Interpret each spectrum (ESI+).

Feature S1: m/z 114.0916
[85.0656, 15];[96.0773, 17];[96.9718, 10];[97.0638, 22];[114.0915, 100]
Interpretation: The ion is C6H12NO+. Elutes at 5.5 min.
Annotated peaks: 85.0656: C5H9O+ | 97.0638: C6H9O+ | 114.0915: C6H12NO+ precursor

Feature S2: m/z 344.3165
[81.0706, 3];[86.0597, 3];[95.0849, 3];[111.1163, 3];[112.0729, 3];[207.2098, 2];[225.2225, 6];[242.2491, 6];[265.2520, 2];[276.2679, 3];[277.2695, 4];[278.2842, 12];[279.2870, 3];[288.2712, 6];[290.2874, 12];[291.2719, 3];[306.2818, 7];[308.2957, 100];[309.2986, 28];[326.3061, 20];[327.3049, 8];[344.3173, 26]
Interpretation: C20H42NO3+; most likely C20H41NO3 as [M+H]+. No structure assigned. Elutes at 5.6 min.
Annotated peaks: 225.2225: C15H29O+ | 242.2491: C15H32NO+ | 278.2842: C19H36N+ | 308.2957: C20H38NO+ | 326.3061: C20H40NO2+ | 344.3173: C20H42NO3+ precursor

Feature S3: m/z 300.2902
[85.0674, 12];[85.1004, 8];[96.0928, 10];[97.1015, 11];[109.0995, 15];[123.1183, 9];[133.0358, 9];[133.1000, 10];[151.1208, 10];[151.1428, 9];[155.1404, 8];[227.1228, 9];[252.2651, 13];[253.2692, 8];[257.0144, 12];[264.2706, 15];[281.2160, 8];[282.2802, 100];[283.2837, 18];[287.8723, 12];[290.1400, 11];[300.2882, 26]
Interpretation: The ion is C18H38NO2+. Elutes at 5.7 min.
Annotated peaks: 85.1004: C6H13+ | 97.1015: C7H13+ | 133.1000: C10H13+ | 282.2802: C18H36NO+ | 300.2882: C18H38NO2+ precursor

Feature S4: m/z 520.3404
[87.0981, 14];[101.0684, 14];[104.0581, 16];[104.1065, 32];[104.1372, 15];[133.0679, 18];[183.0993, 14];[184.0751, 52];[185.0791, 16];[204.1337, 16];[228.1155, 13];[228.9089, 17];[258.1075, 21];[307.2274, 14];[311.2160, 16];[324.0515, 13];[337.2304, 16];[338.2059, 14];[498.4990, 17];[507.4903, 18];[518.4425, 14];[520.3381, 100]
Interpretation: lysophosphatidylcholine; LPC 18:2; C26H50NO7P; [M+H]+. Elutes at 5.8 min.
Annotated peaks: 104.1065: C5H14NO+ | 184.0751: C12H10NO+ | 307.2274: C19H31O3+ | 520.3381: C26H51NO7P+ precursor

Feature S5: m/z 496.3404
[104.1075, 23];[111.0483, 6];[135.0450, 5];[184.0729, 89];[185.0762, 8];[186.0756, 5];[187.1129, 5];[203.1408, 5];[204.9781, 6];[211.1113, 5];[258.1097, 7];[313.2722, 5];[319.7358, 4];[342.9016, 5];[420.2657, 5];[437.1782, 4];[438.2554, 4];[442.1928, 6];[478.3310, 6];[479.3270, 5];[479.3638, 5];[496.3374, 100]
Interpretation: [M+H]+ of LPC 16:0, C24H50NO7P (rule-based lipid annotation). Branching and the place of the chain on the backbone are not determined. Elutes at 6.1 min.
Annotated peaks: 104.1075: C5H14NO+ | 135.0450: C8H7O2+ | 184.0729: C5H15NO4P+ | 187.1129: C13H15O+ | 211.1113: C15H15O+ | 258.1097: C8H21NO6P+ | 313.2722: C19H37O3+ | 478.3310: C24H49NO6P+ | 496.3374: C24H51NO7P+ precursor

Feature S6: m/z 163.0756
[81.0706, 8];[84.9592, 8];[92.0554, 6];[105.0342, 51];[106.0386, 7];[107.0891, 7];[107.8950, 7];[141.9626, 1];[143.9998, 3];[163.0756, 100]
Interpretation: C10H11O2+; most likely C10H10O2 as [M+H]+. No structure assigned. Elutes at 6.4 min.
Ranked candidates for C10H10O2 [M+H]+: Benzoylacetone, CC(=O)CC(=O)c1ccccc1 (41%) | 1-(7-methoxycyclohepta-1,3,4,6-tetraen-1-yl)ethanone, COC1=CC=C=CC=C1C(C)=O (13%) | 5-methylidene-4-oxatricyclo[5.2.1.02,6]dec-8-en-3-one, C=C1OC(=O)C2C3C=CC(C3)C12 (10%) | Allyl benzoate, C=CCOC(=O)c1ccccc1 (10%) | none of these (26%)
Annotated peaks: 81.0706: C6H9+ | 105.0342: C7H5O+ | 163.0756: C10H11O2+ precursor

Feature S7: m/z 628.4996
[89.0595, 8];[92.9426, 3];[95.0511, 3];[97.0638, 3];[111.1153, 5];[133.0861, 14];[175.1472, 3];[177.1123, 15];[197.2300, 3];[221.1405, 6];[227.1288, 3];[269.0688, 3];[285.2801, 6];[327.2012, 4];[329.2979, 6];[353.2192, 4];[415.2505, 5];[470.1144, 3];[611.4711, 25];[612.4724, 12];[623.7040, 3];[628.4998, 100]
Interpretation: The ion is C32H70NO10+. Elutes at 7.5 min.
Annotated peaks: 89.0595: C4H9O2+ | 97.0638: C6H9O+ | 133.0861: C6H13O3+ | 175.1472: C13H19+ | 177.1123: C8H17O4+ | 221.1405: C13H19NO2+• | 227.1288: C12H19O4+ | 285.2801: C18H37O2+ | 327.2012: C14H31O8+ | 415.2505: C18H39O10+ | 611.4711: C32H67O10+ | 628.4998: C32H70NO10+ precursor

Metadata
Organism listed for the study: Homo sapiens
MS platform: maXis
Preparation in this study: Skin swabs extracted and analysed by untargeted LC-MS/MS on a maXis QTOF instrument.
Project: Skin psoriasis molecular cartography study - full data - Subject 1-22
Keywords: Skin, Psoriasis
